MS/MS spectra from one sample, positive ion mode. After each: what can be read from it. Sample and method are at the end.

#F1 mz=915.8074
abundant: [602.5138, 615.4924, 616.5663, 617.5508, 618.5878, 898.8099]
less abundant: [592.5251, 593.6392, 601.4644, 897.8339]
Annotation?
Ion formula C57H107N2O6+; adduct and structure open. Another ion of the same compound would help confirm this. RT 1659 s.
Peaks:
  m/z 602.5138 C38H68NO4+
  m/z 616.5663 C40H74NO3+
  m/z 617.5508 C40H73O4+
  m/z 898.8099 C57H106N2O5+•

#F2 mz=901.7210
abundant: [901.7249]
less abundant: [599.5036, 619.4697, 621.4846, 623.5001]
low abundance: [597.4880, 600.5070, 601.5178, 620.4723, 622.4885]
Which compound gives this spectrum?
Likely formula C57H98O6 ([M+Na]+, ion C57H98NaO6+). RT 1601 s.
Peaks:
  m/z 597.4880 C39H65O4+
  m/z 901.7249 precursor

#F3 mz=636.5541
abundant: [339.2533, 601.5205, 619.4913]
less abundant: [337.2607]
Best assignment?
Ion formula C39H74NO5+; adduct and structure open. RT 1337 s.
Peaks:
  m/z 337.2607 C20H35NO3+•
  m/z 339.2533 C20H35O4+
  m/z 601.5205 C39H69O4+ loss of H2O + NH3

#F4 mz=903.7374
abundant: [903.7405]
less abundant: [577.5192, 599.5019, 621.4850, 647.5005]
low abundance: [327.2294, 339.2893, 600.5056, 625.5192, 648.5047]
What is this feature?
Likely formula C57H100O6 ([M+Na]+, ion C57H100NaO6+). RT 1643 s.
Peaks:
  m/z 327.2294 C20H32NaO2+
  m/z 339.2893 C21H39O3+
  m/z 647.5005 C41H68NaO4+
  m/z 903.7405 precursor

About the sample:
MS platform: LTQ Velos ETD
Study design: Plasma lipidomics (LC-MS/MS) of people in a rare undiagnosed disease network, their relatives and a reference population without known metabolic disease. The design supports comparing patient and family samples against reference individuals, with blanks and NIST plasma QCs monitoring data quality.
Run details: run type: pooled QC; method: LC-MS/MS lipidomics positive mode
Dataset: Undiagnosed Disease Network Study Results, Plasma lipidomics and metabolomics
